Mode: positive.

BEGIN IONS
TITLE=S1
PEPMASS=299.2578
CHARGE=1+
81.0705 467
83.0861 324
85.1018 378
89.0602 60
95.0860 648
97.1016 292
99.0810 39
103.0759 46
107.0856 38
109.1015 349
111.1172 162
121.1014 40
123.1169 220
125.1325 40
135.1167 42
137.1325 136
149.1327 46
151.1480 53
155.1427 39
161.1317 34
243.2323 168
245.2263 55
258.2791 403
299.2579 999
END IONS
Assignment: Composition C18H35O3+; not identified further. (p = 1.00). RT 6.6 min.
Peak formulas, by exact mass: 81.0705: C6H9+; 83.0861: C6H11+; 85.1018: C6H13+; 95.0860: C7H11+; 97.1016: C7H13+; 99.0810: C6H11O+; 103.0759: C5H11O2+; 107.0856: C8H11+; 109.1015: C8H13+; 111.1172: C8H15+; 121.1014: C9H13+; 123.1169: C9H15+; 125.1325: C9H17+; 135.1167: C10H15+; 137.1325: C10H17+; 149.1327: C11H17+; 151.1480: C11H19+; 155.1427: C10H19O+; 243.2323: C15H31O2+; 245.2263: C18H29+; 299.2579: C18H35O3+ (precursor)

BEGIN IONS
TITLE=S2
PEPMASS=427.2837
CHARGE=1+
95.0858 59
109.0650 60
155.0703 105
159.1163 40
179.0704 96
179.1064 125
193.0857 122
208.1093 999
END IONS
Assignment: Level 4: C27H39O4+. RT 6.7 min.
Peak formulas, by exact mass: 95.0858: C7H11+; 109.0650: C7H9O+; 155.0703: C8H11O3+; 159.1163: C12H15+; 179.0704: C10H11O3+; 179.1064: C11H15O2+; 193.0857: C11H13O3+; 208.1093: C12H16O3+•

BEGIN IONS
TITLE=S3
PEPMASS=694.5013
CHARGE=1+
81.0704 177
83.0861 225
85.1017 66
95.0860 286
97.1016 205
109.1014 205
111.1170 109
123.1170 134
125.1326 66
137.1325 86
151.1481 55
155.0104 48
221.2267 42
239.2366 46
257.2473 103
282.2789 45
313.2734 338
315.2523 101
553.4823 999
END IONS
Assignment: Composition C36H73NO9P+; not identified further. Likely class: Glycerophospholipids. (p = 0.99). RT 6.7 min.
Peak formulas, by exact mass: 81.0704: C6H9+; 83.0861: C6H11+; 85.1017: C6H13+; 95.0860: C7H11+; 97.1016: C7H13+; 109.1014: C8H13+; 111.1170: C8H15+; 123.1170: C9H15+; 125.1326: C9H17+; 137.1325: C10H17+; 151.1481: C11H19+; 155.0104: C3H8O5P+; 221.2267: C16H29+; 239.2366: C16H31O+; 257.2473: C16H33O2+; 282.2789: C18H36NO+; 313.2734: C19H37O3+; 315.2523: C18H35O4+; 553.4823: C34H65O5+

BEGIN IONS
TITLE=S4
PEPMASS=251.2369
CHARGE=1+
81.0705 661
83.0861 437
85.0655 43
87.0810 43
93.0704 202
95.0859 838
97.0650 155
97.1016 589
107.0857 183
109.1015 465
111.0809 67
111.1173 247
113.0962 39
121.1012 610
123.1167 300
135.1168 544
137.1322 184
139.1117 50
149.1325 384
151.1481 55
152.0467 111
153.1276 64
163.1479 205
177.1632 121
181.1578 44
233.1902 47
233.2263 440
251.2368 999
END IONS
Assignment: Composition C17H31O+; not identified further. May be an in-source fragment. (p = 1.00). RT 6.7 min.
Peak formulas, by exact mass: 81.0705: C6H9+; 83.0861: C6H11+; 85.0655: C5H9O+; 87.0810: C5H11O+; 93.0704: C7H9+; 95.0859: C7H11+; 97.0650: C6H9O+; 97.1016: C7H13+; 107.0857: C8H11+; 109.1015: C8H13+; 111.0809: C7H11O+; 111.1173: C8H15+; 113.0962: C7H13O+; 121.1012: C9H13+; 123.1167: C9H15+; 135.1168: C10H15+; 137.1322: C10H17+; 139.1117: C9H15O+; 149.1325: C11H17+; 151.1481: C11H19+; 153.1276: C10H17O+; 163.1479: C12H19+; 177.1632: C13H21+; 233.2263: C17H29+; 251.2368: C17H31O+ (precursor)

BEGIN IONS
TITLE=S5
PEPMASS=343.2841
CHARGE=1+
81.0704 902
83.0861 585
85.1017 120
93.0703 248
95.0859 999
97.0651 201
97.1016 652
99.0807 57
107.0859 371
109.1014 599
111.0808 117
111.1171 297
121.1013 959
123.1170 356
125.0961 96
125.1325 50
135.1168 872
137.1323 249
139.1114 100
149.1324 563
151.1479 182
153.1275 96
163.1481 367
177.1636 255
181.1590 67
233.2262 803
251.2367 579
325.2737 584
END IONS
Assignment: [M+H]+ of MG 17:1, C20H38O4. (p = 0.95). RT 6.8 min.
Peak formulas, by exact mass: 81.0704: C6H9+; 83.0861: C6H11+; 85.1017: C6H13+; 93.0703: C7H9+; 95.0859: C7H11+; 97.0651: C6H9O+; 97.1016: C7H13+; 99.0807: C6H11O+; 107.0859: C8H11+; 109.1014: C8H13+; 111.0808: C7H11O+; 111.1171: C8H15+; 121.1013: C9H13+; 123.1170: C9H15+; 125.0961: C8H13O+; 125.1325: C9H17+; 135.1168: C10H15+; 137.1323: C10H17+; 139.1114: C9H15O+; 149.1324: C11H17+; 151.1479: C11H19+; 153.1275: C10H17O+; 163.1481: C12H19+; 177.1636: C13H21+; 181.1590: C12H21O+; 233.2262: C17H29+; 251.2367: C17H31O+; 325.2737: C20H37O3+

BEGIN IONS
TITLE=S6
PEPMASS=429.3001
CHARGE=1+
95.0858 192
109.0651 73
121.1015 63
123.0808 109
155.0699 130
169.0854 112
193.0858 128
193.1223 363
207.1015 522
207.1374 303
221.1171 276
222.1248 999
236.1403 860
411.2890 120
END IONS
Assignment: Ion formula probably C27H41O4+. (p = 0.84). RT 6.8 min.
Peak formulas, by exact mass: 95.0858: C7H11+; 109.0651: C7H9O+; 121.1015: C9H13+; 123.0808: C8H11O+; 155.0699: C8H11O3+; 169.0854: C9H13O3+; 193.0858: C11H13O3+; 193.1223: C12H17O2+; 207.1015: C12H15O3+; 221.1171: C13H17O3+; 222.1248: C13H18O3+•; 236.1403: C14H20O3+•; 411.2890: C27H39O3+

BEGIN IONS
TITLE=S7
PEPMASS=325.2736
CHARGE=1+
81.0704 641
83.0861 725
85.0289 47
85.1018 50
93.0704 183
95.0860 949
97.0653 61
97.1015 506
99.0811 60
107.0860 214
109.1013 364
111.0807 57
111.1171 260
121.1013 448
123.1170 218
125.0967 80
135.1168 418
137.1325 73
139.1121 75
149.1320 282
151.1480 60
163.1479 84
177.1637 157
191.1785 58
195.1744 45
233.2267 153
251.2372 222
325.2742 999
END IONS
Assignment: Composition C20H37O3+; not identified further. (p = 0.99) May be an in-source fragment of S5. RT 6.8 min.
Peak formulas, by exact mass: 81.0704: C6H9+; 83.0861: C6H11+; 85.0289: C4H5O2+; 85.1018: C6H13+; 93.0704: C7H9+; 95.0860: C7H11+; 97.0653: C6H9O+; 97.1015: C7H13+; 99.0811: C6H11O+; 107.0860: C8H11+; 109.1013: C8H13+; 111.0807: C7H11O+; 111.1171: C8H15+; 121.1013: C9H13+; 123.1170: C9H15+; 125.0967: C8H13O+; 135.1168: C10H15+; 137.1325: C10H17+; 139.1121: C9H15O+; 149.1320: C11H17+; 151.1480: C11H19+; 163.1479: C12H19+; 177.1637: C13H21+; 195.1744: C13H23O+; 233.2267: C17H29+; 251.2372: C17H31O+; 325.2742: C20H37O3+ (precursor)

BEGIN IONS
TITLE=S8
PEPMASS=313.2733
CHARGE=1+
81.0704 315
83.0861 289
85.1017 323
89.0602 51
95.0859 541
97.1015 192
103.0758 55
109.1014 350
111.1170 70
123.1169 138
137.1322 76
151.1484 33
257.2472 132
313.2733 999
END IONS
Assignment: Composition C19H37O3+; not identified further. (p = 1.00). RT 6.9 min.
Peak formulas, by exact mass: 81.0704: C6H9+; 83.0861: C6H11+; 85.1017: C6H13+; 95.0859: C7H11+; 97.1015: C7H13+; 103.0758: C5H11O2+; 109.1014: C8H13+; 111.1170: C8H15+; 123.1169: C9H15+; 137.1322: C10H17+; 151.1484: C11H19+; 257.2472: C16H33O2+; 313.2733: C19H37O3+ (precursor)

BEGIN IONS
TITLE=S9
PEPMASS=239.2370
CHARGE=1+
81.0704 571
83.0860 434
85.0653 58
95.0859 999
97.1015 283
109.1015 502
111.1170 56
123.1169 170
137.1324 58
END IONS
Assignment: Composition C16H31O+; not identified further. (p = 1.00). RT 6.9 min.
Peak formulas, by exact mass: 81.0704: C6H9+; 83.0860: C6H11+; 85.0653: C5H9O+; 95.0859: C7H11+; 97.1015: C7H13+; 109.1015: C8H13+; 111.1170: C8H15+; 123.1169: C9H15+; 137.1324: C10H17+

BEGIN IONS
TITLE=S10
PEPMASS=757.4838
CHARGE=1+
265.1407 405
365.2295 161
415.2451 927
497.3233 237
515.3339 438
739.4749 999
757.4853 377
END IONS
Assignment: Ion C42H70NaO10+, likely [M+Na]+ of C42H70O10; structure open. (p = 0.98). RT 6.9 min.
Peak formulas, by exact mass: 265.1407: C13H22NaO4+; 365.2295: C19H34NaO5+; 415.2451: C23H36NaO5+; 497.3233: C29H46NaO5+; 515.3339: C29H48NaO6+; 739.4749: C42H68NaO9+; 757.4853: C42H70NaO10+ (precursor)
Candidates for C42H70O10 [M+Na]+, with the chance of each: 17-Epi-deoxy(O-8)-salinomycin, CCC(C(=O)O)C1CCC(C)C(C(C)C(O)C(C)C(=O)C(CC)C2OC3(C=CCC4(CCC(C)(C5CCC(O)(CC)C(C)O5)O4)O3)C(C)CC2C)O1, p=48%; CCC1CCC(C2(C)CCC3(O2)OC2(CCC3=O)OC(C(CC)C(=O)C(C)C(O)C(C)C3OC(C(CC)C(=O)O)CCC3C)C(C)CC2C)OC1C, p=22%; CCC(CC(C)C(O)C(C)C1OC(C(CC)C(=O)O)CCC1C)C1OC2(C=CC(=O)C3(CCC(C)(C4CCC(O)(CC)C(C)O4)O3)O2)C(C)CC1C, p=5%; something else, p=25%

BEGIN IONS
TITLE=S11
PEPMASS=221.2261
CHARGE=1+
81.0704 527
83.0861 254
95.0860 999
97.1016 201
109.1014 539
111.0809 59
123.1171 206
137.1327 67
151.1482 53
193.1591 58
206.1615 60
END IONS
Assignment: Composition C16H29+; not identified further. (p = 1.00). RT 7.0 min.
Peak formulas, by exact mass: 81.0704: C6H9+; 83.0861: C6H11+; 95.0860: C7H11+; 97.1016: C7H13+; 109.1014: C8H13+; 123.1171: C9H15+; 137.1327: C10H17+; 151.1482: C11H19+

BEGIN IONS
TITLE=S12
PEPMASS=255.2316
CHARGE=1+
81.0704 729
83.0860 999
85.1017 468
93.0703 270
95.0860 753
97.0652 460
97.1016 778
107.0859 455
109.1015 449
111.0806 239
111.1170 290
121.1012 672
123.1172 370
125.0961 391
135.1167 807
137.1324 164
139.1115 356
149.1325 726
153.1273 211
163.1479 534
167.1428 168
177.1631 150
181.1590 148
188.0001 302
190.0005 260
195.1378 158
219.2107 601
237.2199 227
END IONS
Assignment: Composition C16H31O2+; not identified further. (p = 1.00). RT 7.0 min.
Peak formulas, by exact mass: 81.0704: C6H9+; 83.0860: C6H11+; 85.1017: C6H13+; 93.0703: C7H9+; 95.0860: C7H11+; 97.0652: C6H9O+; 97.1016: C7H13+; 107.0859: C8H11+; 109.1015: C8H13+; 111.0806: C7H11O+; 111.1170: C8H15+; 121.1012: C9H13+; 123.1172: C9H15+; 125.0961: C8H13O+; 135.1167: C10H15+; 137.1324: C10H17+; 139.1115: C9H15O+; 153.1273: C10H17O+; 167.1428: C11H19O+; 181.1590: C12H21O+; 219.2107: C16H27+

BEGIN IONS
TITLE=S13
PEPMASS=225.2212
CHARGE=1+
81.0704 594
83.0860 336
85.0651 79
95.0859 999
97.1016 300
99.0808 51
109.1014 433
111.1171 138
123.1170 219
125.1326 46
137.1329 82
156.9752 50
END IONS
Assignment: Composition C15H29O+; not identified further. (p = 1.00). RT 7.0 min.
Peak formulas, by exact mass: 81.0704: C6H9+; 83.0860: C6H11+; 85.0651: C5H9O+; 95.0859: C7H11+; 97.1016: C7H13+; 99.0808: C6H11O+; 109.1014: C8H13+; 111.1171: C8H15+; 123.1170: C9H15+; 125.1326: C9H17+; 137.1329: C10H17+

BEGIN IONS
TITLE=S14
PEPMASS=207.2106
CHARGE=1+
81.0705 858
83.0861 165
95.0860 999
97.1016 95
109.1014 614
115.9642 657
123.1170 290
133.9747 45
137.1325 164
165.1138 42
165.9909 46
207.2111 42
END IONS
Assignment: Composition C15H27+; not identified further. (p = 0.99). RT 7.0 min.
Peak formulas, by exact mass: 81.0705: C6H9+; 83.0861: C6H11+; 95.0860: C7H11+; 97.1016: C7H13+; 109.1014: C8H13+; 123.1170: C9H15+; 137.1325: C10H17+; 207.2111: C15H27+ (precursor)

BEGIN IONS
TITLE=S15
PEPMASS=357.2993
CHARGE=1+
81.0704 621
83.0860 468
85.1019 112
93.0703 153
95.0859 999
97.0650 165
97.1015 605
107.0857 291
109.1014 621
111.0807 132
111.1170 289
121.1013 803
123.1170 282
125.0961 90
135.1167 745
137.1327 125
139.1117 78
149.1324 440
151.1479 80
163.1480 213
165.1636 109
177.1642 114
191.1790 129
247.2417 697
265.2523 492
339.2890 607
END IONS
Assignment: MG 18:1, C21H40O4, [M+H]+ (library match). Class: monoacylglycerol. RT 7.1 min.
Peak formulas, by exact mass: 81.0704: C6H9+; 83.0860: C6H11+; 85.1019: C6H13+; 93.0703: C7H9+; 95.0859: C7H11+; 97.0650: C6H9O+; 97.1015: C7H13+; 107.0857: C8H11+; 109.1014: C8H13+; 111.0807: C7H11O+; 111.1170: C8H15+; 121.1013: C9H13+; 123.1170: C9H15+; 125.0961: C8H13O+; 135.1167: C10H15+; 137.1327: C10H17+; 139.1117: C9H15O+; 149.1324: C11H17+; 151.1479: C11H19+; 163.1480: C12H19+; 165.1636: C12H21+; 177.1642: C13H21+; 191.1790: C14H23+; 247.2417: C18H31+; 265.2523: C18H33O+; 339.2890: C21H39O3+

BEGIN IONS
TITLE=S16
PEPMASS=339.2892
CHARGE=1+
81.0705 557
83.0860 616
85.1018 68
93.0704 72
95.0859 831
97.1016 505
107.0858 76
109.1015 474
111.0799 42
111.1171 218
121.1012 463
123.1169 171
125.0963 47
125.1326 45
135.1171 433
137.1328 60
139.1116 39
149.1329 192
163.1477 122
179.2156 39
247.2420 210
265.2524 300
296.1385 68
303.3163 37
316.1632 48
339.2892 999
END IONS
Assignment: Composition C21H39O3+; not identified further. Likely class: Glycerolipids. (p = 1.00) Possibly an in-source product of S15. RT 7.1 min.
Peak formulas, by exact mass: 81.0705: C6H9+; 83.0860: C6H11+; 85.1018: C6H13+; 93.0704: C7H9+; 95.0859: C7H11+; 97.1016: C7H13+; 107.0858: C8H11+; 109.1015: C8H13+; 111.0799: C7H11O+; 111.1171: C8H15+; 121.1012: C9H13+; 123.1169: C9H15+; 125.0963: C8H13O+; 125.1326: C9H17+; 135.1171: C10H15+; 137.1328: C10H17+; 139.1116: C9H15O+; 149.1329: C11H17+; 163.1477: C12H19+; 247.2420: C18H31+; 265.2524: C18H33O+; 339.2892: C21H39O3+ (precursor)

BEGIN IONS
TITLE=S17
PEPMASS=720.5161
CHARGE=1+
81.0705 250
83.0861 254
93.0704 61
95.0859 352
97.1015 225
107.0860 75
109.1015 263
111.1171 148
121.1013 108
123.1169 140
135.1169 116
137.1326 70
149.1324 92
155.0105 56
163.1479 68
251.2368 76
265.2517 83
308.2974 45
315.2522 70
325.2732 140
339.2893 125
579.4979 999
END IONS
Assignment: Composition C38H75NO9P+; not identified further. Likely class: Glycerophospholipids. (p = 0.96). RT 7.1 min.
Peak formulas, by exact mass: 81.0705: C6H9+; 83.0861: C6H11+; 93.0704: C7H9+; 95.0859: C7H11+; 97.1015: C7H13+; 107.0860: C8H11+; 109.1015: C8H13+; 111.1171: C8H15+; 121.1013: C9H13+; 123.1169: C9H15+; 135.1169: C10H15+; 137.1326: C10H17+; 149.1324: C11H17+; 155.0105: C3H8O5P+; 163.1479: C12H19+; 251.2368: C17H31O+; 325.2732: C20H37O3+; 339.2893: C21H39O3+; 579.4979: C36H67O5+

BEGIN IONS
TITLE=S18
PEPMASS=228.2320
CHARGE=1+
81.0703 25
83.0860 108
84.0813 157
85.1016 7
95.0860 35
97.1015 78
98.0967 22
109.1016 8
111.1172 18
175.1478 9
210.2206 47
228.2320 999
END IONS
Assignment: Composition C14H30NO+; not identified further. (p = 1.00). RT 7.1 min.
Peak formulas, by exact mass: 81.0703: C6H9+; 83.0860: C6H11+; 84.0813: C5H10N+; 85.1016: C6H13+; 95.0860: C7H11+; 97.1015: C7H13+; 98.0967: C6H12N+; 109.1016: C8H13+; 111.1172: C8H15+; 228.2320: C14H30NO+ (precursor)

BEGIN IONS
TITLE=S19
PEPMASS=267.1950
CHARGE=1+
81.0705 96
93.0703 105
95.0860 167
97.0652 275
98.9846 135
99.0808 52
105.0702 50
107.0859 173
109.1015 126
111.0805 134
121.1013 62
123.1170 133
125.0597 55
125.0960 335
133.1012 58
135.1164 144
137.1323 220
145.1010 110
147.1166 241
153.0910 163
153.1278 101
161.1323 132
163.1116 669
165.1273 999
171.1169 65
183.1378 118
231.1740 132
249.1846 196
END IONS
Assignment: Composition C16H27O3+; not identified further. (p = 0.97). RT 7.2 min.
Peak formulas, by exact mass: 81.0705: C6H9+; 93.0703: C7H9+; 95.0860: C7H11+; 97.0652: C6H9O+; 99.0808: C6H11O+; 105.0702: C8H9+; 107.0859: C8H11+; 109.1015: C8H13+; 111.0805: C7H11O+; 121.1013: C9H13+; 123.1170: C9H15+; 125.0597: C7H9O2+; 125.0960: C8H13O+; 133.1012: C10H13+; 135.1164: C10H15+; 137.1323: C10H17+; 145.1010: C11H13+; 147.1166: C11H15+; 153.0910: C9H13O2+; 153.1278: C10H17O+; 161.1323: C12H17+; 163.1116: C11H15O+; 165.1273: C11H17O+; 171.1169: C13H15+; 183.1378: C11H19O2+; 231.1740: C16H23O+; 249.1846: C16H25O2+

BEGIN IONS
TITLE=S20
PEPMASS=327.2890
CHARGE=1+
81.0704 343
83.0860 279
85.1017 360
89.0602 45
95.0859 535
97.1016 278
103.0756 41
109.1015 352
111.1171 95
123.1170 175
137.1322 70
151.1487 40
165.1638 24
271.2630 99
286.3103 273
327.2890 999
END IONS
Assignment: Composition C20H39O3+; not identified further. (p = 0.99). RT 7.2 min.
Peak formulas, by exact mass: 81.0704: C6H9+; 83.0860: C6H11+; 85.1017: C6H13+; 95.0859: C7H11+; 97.1016: C7H13+; 103.0756: C5H11O2+; 109.1015: C8H13+; 111.1171: C8H15+; 123.1170: C9H15+; 137.1322: C10H17+; 151.1487: C11H19+; 165.1638: C12H21+; 271.2630: C17H35O2+; 327.2890: C20H39O3+ (precursor)

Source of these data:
Species: Streptomyces albus
Instrument: Q Exactive
Preparation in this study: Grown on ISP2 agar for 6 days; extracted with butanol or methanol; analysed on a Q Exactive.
Sample: medium: ISP2 agar; time: 6 days; strain: ATCC 21838
Project: Streptomyces albus ATCC 21838
